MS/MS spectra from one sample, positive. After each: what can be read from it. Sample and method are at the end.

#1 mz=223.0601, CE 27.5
main peaks (over 15%): [111.0446 [C6H7O2+]; 139.0392 [C7H7O3+]; 163.0392 [C9H7O3+]; 181.0498 [C9H9O4+]; 223.0604 [C11H11O5+ (precursor)]]
other peaks (up to 15%): [91.0545; 121.0287; 131.0492 [C9H7O+]; 135.0443 [C8H7O2+]; 149.0236 [C8H5O3+]; 149.0602 [C9H9O2+]; 177.0550 [C10H9O3+]]
What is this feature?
Ion formula C11H11O5+; adduct and structure open.

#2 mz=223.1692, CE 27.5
main peaks (over 15%): [55.0551 [C4H7+]; 67.0550 [C5H7+]; 79.0549 [C6H7+]; 81.0705 [C6H9+]; 91.0548 [C7H7+]; 93.0704 [C7H9+]; 95.0861 [C7H11+]; 107.0860 [C8H11+]; 109.1015 [C8H13+]; 121.1014 [C9H13+]; 163.1481 [C12H19+]; 187.1483 [C14H19+]; 205.1589 [C14H21O+]; 223.1692 [C14H23O2+ (precursor)]]
other peaks (up to 15%): [69.0706 [C5H9+]; 123.1168 [C9H15+]; 131.0858; 135.0806 [C9H11O+]; 135.1169 [C10H15+]; 149.0963 [C10H13O+]; 161.1326 [C12H17+]; 177.1636 [C13H21+]]
Best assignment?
Ion formula C14H23O2+; adduct and structure open.

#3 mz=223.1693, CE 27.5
main peaks (over 15%): [57.0708 [C4H9+]; 67.0551 [C5H7+]; 79.0550 [C6H7+]; 81.0706 [C6H9+]; 85.0656 [C5H9O+]; 93.0706 [C7H9+]; 95.0861 [C7H11+]; 107.0860 [C8H11+]; 109.1018 [C8H13+]; 121.1015 [C9H13+]; 163.1483 [C12H19+]; 205.1590 [C14H21O+]; 223.1693 [C14H23O2+ (precursor)]]
other peaks (up to 15%): [55.0551 [C4H7+]; 69.0708 [C5H9+]; 91.0548 [C7H7+]; 105.0703 [C8H9+]; 131.0856; 135.0807 [C9H11O+]; 149.0961 [C10H13O+]; 161.1327 [C12H17+]; 187.1482 [C14H19+]]
Annotation?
Ion formula C14H23O2+; adduct and structure open.

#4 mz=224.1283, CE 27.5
main peaks (over 15%): [105.0704 [C8H9+]; 120.0812 [C8H10N+]; 160.1124 [C11H14N+]; 178.1229 [C11H16NO+]; 224.1283 [C12H18NO3+ (precursor)]]
other peaks (up to 15%): [58.0662; 79.0551 [C6H7+]; 91.0549 [C7H7+]; 103.0548 [C8H7+]; 107.0497 [C7H7O+]; 118.0655 [C8H8N+]; 128.0624; 130.0654; 131.0495; 131.0733; 136.0760 [C8H10NO+]; 143.0860; 206.1179 [C12H16NO2+]]
What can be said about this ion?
Ion formula C12H18NO3+; adduct and structure open. Class: Carboxylic acids and derivatives.

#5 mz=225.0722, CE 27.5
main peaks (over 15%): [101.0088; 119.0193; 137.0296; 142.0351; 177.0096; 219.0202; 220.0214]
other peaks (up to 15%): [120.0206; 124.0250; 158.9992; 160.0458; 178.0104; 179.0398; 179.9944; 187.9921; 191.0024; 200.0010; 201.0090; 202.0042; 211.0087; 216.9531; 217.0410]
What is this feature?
No annotation.

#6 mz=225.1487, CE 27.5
main peaks (over 15%): [93.0705 [C7H9+]; 107.0861 [C8H11+]; 121.1016 [C9H13+]; 147.1170 [C11H15+]; 149.0963 [C10H13O+]; 165.1278 [C11H17O+]; 189.1277 [C13H17O+]; 207.1383 [C13H19O2+]; 225.1479 [C13H21O3+ (precursor)]]
other peaks (up to 15%): [71.0500 [C4H7O+]; 79.0551 [C6H7+]; 81.0705 [C6H9+]; 83.0498 [C5H7O+]; 91.0548 [C7H7+]; 95.0860 [C7H11+]; 105.0704 [C8H9+]; 109.0652 [C7H9O+]; 119.0859 [C9H11+]; 123.0808 [C8H11O+]; 133.1014 [C10H13+]; 137.0961 [C9H13O+]; 161.1328 [C12H17+]]
Annotation?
Ion C13H21O3+, likely [M+H]+ of C13H20O3; structure open.

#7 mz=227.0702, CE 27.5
main peaks (over 15%): [81.0342 [C5H5O+]; 95.0497 [C6H7O+]; 128.0623 [C10H8+•]; 153.0700 [C12H9+]; 157.0649 [C11H9O+]; 171.0805 [C12H11O+]; 181.0648 [C13H9O+]; 185.0598 [C12H9O2+]; 199.0755 [C13H11O2+]; 209.0602 [C14H9O2+]; 227.0703 [C14H11O3+ (precursor)]]
other peaks (up to 15%): [55.0551; 85.0655; 107.0860; 109.1016; 121.1014; 129.0703 [C10H9+]; 143.0857 [C11H11+]; 149.0961; 152.0618 [C12H8+•]; 165.0701 [C13H9+]; 169.0650 [C12H9O+]]
Identity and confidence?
Ion formula C14H11O3+; adduct and structure open.
Possible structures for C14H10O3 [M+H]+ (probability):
  30% Dithranol, O=C1c2c(O)cccc2Cc2cccc(O)c21
  70% something else

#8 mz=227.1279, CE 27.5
main peaks (over 15%): [67.0551; 71.0499; 79.0550 [C6H7+]; 85.0655 [C5H9O+]; 91.0548 [C7H7+]; 93.0705 [C7H9+]; 95.0497 [C6H7O+]; 105.0704 [C8H9+]; 107.0860 [C8H11+]; 119.0858 [C9H11+]; 121.1015 [C9H13+]; 131.0857 [C10H11+]; 145.1012 [C11H13+]; 149.0962 [C10H13O+]; 163.1120 [C11H15O+]; 167.1068 [C10H15O2+]; 191.1068 [C12H15O2+]; 209.1174 [C12H17O3+]; 227.1277 [C12H19O4+ (precursor)]]
other peaks (up to 15%): [107.0496 [C7H7O+]; 111.0445 [C6H7O2+]; 121.0651 [C8H9O+]]
Identity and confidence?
C12H18O4, [M+H]+: 12-hydroxyjasmonic acid or an isomer (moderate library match). O=C(O)CC1CCC(=O)C1CC=CCCO. Belongs to Fatty Acyls.

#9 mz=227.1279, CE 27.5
main peaks (over 15%): [67.0551; 71.0500; 79.0550 [C6H7+]; 85.0655 [C5H9O+]; 91.0549 [C7H7+]; 93.0706 [C7H9+]; 105.0704 [C8H9+]; 107.0861 [C8H11+]; 119.0858 [C9H11+]; 121.0654 [C8H9O+]; 121.1016 [C9H13+]; 131.0858 [C10H11+]; 145.1013 [C11H13+]; 149.0963 [C10H13O+]; 163.1119 [C11H15O+]; 167.1068 [C10H15O2+]; 191.1069 [C12H15O2+]; 209.1174 [C12H17O3+]; 227.1282 [C12H19O4+ (precursor)]]
other peaks (up to 15%): [95.0497 [C6H7O+]; 111.0445 [C6H7O2+]; 165.0916 [C10H13O2+]]
Annotation?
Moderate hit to 12-hydroxyjasmonic acid, OC(=O)CC1CCC(=O)C1CC=CCCO; C12H18O4 as [M+H]+. The formula is firmer than the structure. Belongs to Lipids and lipid-like molecules > Fatty Acyls.

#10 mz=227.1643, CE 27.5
main peaks (over 15%): [71.0500 [C4H7O+]; 93.0706 [C7H9+]; 95.0497 [C6H7O+]; 97.0652 [C6H9O+]; 99.0446 [C5H7O2+]; 99.0809 [C6H11O+]; 107.0859 [C8H11+]; 133.1013 [C10H13+]; 153.0913 [C9H13O2+]; 171.1025 [C9H15O3+]; 209.1537 [C13H21O2+]; 227.1641 [C13H23O3+ (precursor)]]
other peaks (up to 15%): [69.0706 [C5H9+]; 81.0707 [C6H9+]; 85.0655 [C5H9O+]; 95.0861 [C7H11+]; 109.0655 [C7H9O+]; 121.1016 [C9H13+]; 123.1172 [C9H15+]; 125.0962 [C8H13O+]; 139.1120 [C9H15O+]; 173.1327 [C13H17+]]
Identity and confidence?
Ion C13H23O3+, likely [M+H]+ of C13H22O3; structure open.

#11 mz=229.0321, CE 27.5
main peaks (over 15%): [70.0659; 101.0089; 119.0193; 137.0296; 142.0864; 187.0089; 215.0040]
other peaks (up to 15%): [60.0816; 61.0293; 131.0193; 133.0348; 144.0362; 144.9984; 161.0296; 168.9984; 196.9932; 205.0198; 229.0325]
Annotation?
No confident match or formula.

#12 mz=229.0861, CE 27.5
main peaks (over 15%): [55.0187 [C3H3O+]; 107.0496 [C7H7O+]; 131.0493 [C9H7O+]; 133.0650 [C9H9O+]; 141.0700 [C11H9+]; 145.0649 [C10H9O+]; 153.0699 [C12H9+]; 155.0856 [C12H11+]; 157.0649 [C11H9O+]; 159.0806 [C11H11O+]; 165.0701 [C13H9+]; 173.0963 [C12H13O+]; 183.0806 [C13H11O+]; 187.0755 [C12H11O2+]; 201.0912 [C13H13O2+]; 211.0755 [C14H11O2+]; 229.0861 [C14H13O3+ (precursor)]]
other peaks (up to 15%): [129.0701 [C10H9+]; 144.0571 [C10H8O+•]; 147.0440 [C9H7O2+]; 169.0648 [C12H9O+]; 185.0597 [C12H9O2+]]
Which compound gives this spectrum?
Ion formula C14H13O3+; adduct and structure open.

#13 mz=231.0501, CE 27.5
main peaks (over 15%): [69.0343 [C4H5O+]; 81.0342 [C5H5O+]; 85.0291 [C4H5O2+]; 87.0083 [C3H3O3+]; 99.0446 [C5H7O2+]; 109.0288 [C6H5O2+]; 127.0392 [C6H7O3+]]
other peaks (up to 15%): [53.0395 [C4H5+]; 57.0343 [C3H5O+]; 68.9980 [C3HO2+]; 71.0499 [C4H7O+]; 97.0290 [C5H5O2+]; 105.0187; 105.0702; 143.0856; 185.1329; 213.0398 [C9H9O6+]; 231.0493 [C9H11O7+ (precursor)]]
Annotation?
Ion formula C9H11O7+; adduct and structure open.
Possible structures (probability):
  44% O=C(O)CC(=O)OCC1OC(O)C(O)C(O)C1O as [M+H-2H2O]+
  5% O=C1CC(=O)OC2C(O)C(O)OC(CO1)C2O as [M+H-H2O]+
  51% something else

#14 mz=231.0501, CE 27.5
main peaks (over 15%): [69.0343 [C4H5O+]; 81.0342 [C5H5O+]; 85.0291 [C4H5O2+]; 87.0083 [C3H3O3+]; 97.0290 [C5H5O2+]; 99.0446 [C5H7O2+]; 127.0392 [C6H7O3+]]
other peaks (up to 15%): [53.0395 [C4H5+]; 57.0343; 58.0660; 71.0500 [C4H7O+]; 109.0288 [C6H5O2+]; 231.0491 [C9H11O7+ (precursor)]]
Best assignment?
Ion formula C9H11O7+; adduct and structure open.
Possible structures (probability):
  44% O=C(O)CC(=O)OCC1OC(O)C(O)C(O)C1O as [M+H-2H2O]+
  5% O=C1CC(=O)OC2C(O)C(O)OC(CO1)C2O as [M+H-H2O]+
  51% something else

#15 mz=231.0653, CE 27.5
main peaks (over 15%): [68.9979 [C3HO2+]; 69.0343 [C4H5O+]; 147.0442 [C9H7O2+]; 157.0650 [C11H9O+]; 185.0598 [C12H9O2+]; 203.0705 [C12H11O3+]; 231.0654 [C13H11O4+ (precursor)]]
other peaks (up to 15%): [81.0342 [C5H5O+]; 85.0291 [C4H5O2+]; 91.0548 [C7H7+]; 99.0444 [C5H7O2+]; 107.0495 [C7H7O+]; 115.0546 [C9H7+]; 119.0495 [C8H7O+]; 121.0650; 127.0394 [C6H7O3+]; 128.0621; 129.0703 [C10H9+]; 145.0652 [C10H9O+]; 161.0599 [C10H9O2+]; 171.0438 [C11H7O2+]; 213.0549 [C13H9O3+]]
Which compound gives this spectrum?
Ion C13H11O4+, likely [M+H]+ of C13H10O4; structure open.
Possible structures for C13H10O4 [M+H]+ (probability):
  24% Bis-noryangonin, O=c1cc(O)cc(C=Cc2ccc(O)cc2)o1
  76% something else

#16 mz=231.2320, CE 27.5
main peaks (over 15%): [55.0552 [C4H7+]; 57.0708 [C4H9+]; 69.0342; 69.0707 [C5H9+]; 81.0342; 83.0862 [C6H11+]; 97.1019 [C7H13+]; 111.1170 [C8H15+]]
other peaks (up to 15%): [52.9384; 58.0660; 71.0505; 71.0863 [C5H11+]; 81.0706 [C6H9+]; 85.0291; 91.0549; 105.0704; 119.0859; 129.0699; 145.1006; 157.1005; 189.0932; 213.1282]
Best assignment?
Ion C14H31O2+, likely [M+H]+ of C14H30O2; structure open.

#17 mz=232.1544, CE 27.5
main peaks (over 15%): [85.0291 [C4H5O2+]; 232.1543 [C11H22NO4+ (precursor)]]
other peaks (up to 15%): [60.0817 [C3H10N+]; 173.0811 [C8H13O4+]]
Annotation?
CAR 4:0, C11H22NO4, [M]+ (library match). Class: acylcarnitine.

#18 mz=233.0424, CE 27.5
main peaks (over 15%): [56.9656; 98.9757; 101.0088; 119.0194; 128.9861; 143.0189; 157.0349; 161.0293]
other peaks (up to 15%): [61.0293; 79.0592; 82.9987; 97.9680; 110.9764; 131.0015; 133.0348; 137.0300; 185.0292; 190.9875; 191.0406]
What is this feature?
Unassigned.

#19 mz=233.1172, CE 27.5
main peaks (over 15%): [79.0550 [C6H7+]; 81.0706 [C6H9+]; 91.0549 [C7H7+]; 117.0702 [C9H9+]; 131.0857 [C10H11+]; 135.0806 [C9H11O+]; 145.0650 [C10H9O+]; 159.0807 [C11H11O+]; 187.1119 [C13H15O+]; 233.1172 [C14H17O3+ (precursor)]]
other peaks (up to 15%): [67.0551 [C5H7+]; 69.0344 [C4H5O+]; 95.0497 [C6H7O+]; 97.0654 [C6H9O+]; 105.0704 [C8H9+]; 107.0496 [C7H7O+]; 109.0653 [C7H9O+]; 115.0545 [C9H7+]; 119.0856 [C9H11+]; 159.1168 [C12H15+]; 205.0858 [C12H13O3+]; 215.1070 [C14H15O2+]]
Annotation?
Ion formula C14H17O3+; adduct and structure open.

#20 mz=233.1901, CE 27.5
main peaks (over 15%): [67.0551 [C5H7+]; 79.0550 [C6H7+]; 81.0706 [C6H9+]; 91.0549 [C7H7+]; 93.0705 [C7H9+]; 95.0861 [C7H11+]; 105.0703 [C8H9+]; 107.0860 [C8H11+]; 119.0858 [C9H11+]; 121.1015 [C9H13+]; 131.0858 [C10H11+]; 133.1014 [C10H13+]; 135.1170 [C10H15+]; 145.1013 [C11H13+]; 149.1326 [C11H17+]; 159.1169 [C12H15+]; 173.1327 [C13H17+]; 215.1796 [C16H23+]; 233.1901 [C16H25O+ (precursor)]]
other peaks (up to 15%): [55.0551 [C4H7+]; 117.0702 [C9H9+]; 147.1169 [C11H15+]]
Annotation?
Ion formula C16H25O+; adduct and structure open.

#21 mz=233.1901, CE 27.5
main peaks (over 15%): [67.0551 [C5H7+]; 79.0550 [C6H7+]; 81.0707 [C6H9+]; 91.0549 [C7H7+]; 93.0705 [C7H9+]; 95.0862 [C7H11+]; 105.0703 [C8H9+]; 107.0861 [C8H11+]; 119.0859 [C9H11+]; 121.1016 [C9H13+]; 131.0859 [C10H11+]; 133.1013 [C10H13+]; 135.1170 [C10H15+]; 145.1013 [C11H13+]; 147.1171 [C11H15+]; 149.1328 [C11H17+]; 159.1173 [C12H15+]; 173.1329 [C13H17+]; 215.1798 [C16H23+]; 233.1902 [C16H25O+ (precursor)]]
other peaks (up to 15%): [55.0552 [C4H7+]; 117.0703 [C9H9+]]
Best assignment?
Ion formula C16H25O+; adduct and structure open.

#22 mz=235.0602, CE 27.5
main peaks (over 15%): [115.0546 [C9H7+]; 143.0493 [C10H7O+]; 147.0442 [C9H7O2+]; 161.0599 [C10H9O2+]; 171.0441 [C11H7O2+]; 189.0548 [C11H9O3+]; 235.0601 [C12H11O5+ (precursor)]]
other peaks (up to 15%): [57.0708; 105.0703 [C8H9+]; 133.0651 [C9H9O+]; 145.0648; 163.0390 [C9H7O3+]; 165.0551 [C9H9O3+]; 175.0391 [C10H7O3+]; 179.1063; 199.0397; 217.0499 [C12H9O4+]]
Which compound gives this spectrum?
Ion formula C12H11O5+; adduct and structure open.

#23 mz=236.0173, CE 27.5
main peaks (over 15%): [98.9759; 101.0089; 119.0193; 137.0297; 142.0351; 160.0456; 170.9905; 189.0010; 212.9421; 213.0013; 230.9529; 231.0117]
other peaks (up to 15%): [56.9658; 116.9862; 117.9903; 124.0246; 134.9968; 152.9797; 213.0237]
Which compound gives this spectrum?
No confident match or formula.

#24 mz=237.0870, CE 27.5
main peaks (over 15%): [146.0602 [C9H8NO+]]
other peaks (up to 15%): [56.9657; 74.0245 [C2H4NO2+]; 128.0496 [C9H6N+]; 237.0874 [C11H13N2O4+ (precursor)]]
What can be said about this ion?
Ion formula C11H13N2O4+; adduct and structure open.
Possible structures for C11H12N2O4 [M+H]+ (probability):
  34% 3-(3-hydroxy-2-oxo-2,3-dihydro-1H-indol-3-yl)-alanine, NC(CC1(O)C(=O)Nc2ccccc21)C(=O)O
  6% O=C(O)C(Cc1c[nH]c2ccc(O)cc12)NO
  4% Formylkynurenine, NC(CC(=O)c1ccccc1NC=O)C(=O)O
  56% something else

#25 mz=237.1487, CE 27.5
main peaks (over 15%): [55.0187 [C3H3O+]; 55.0551 [C4H7+]; 67.0551 [C5H7+]; 68.9980 [C3HO2+]; 69.0707 [C5H9+]; 81.0707 [C6H9+]; 83.0499 [C5H7O+]; 83.0863 [C6H11+]; 93.0705 [C7H9+]; 95.0862 [C7H11+]; 107.0860 [C8H11+]; 109.1016 [C8H13+]; 111.0082 [C5H3O3+]; 111.0445 [C6H7O2+]; 119.0859 [C9H11+]; 121.1016 [C9H13+]; 135.1170 [C10H15+]; 139.0390 [C7H7O3+]; 149.1326 [C11H17+]; 159.1171 [C12H15+]; 219.1383 [C14H19O2+]; 237.1482 [C14H21O3+ (precursor)]]
What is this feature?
Ion formula C14H21O3+; adduct and structure open.
Possible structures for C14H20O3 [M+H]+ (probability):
  18% 4-hydroxy-6-(non-8-en-1-yl)-pyran-2-one, C=CCCCCCCCc1cc(O)cc(=O)o1
  82% something else

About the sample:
Organism listed for the study: Nephrolepis auriculata
Instrument: Q Exactive
Study: Reference metabolome of Nephrolepis auriculata, several tissues, redundant spectra removed
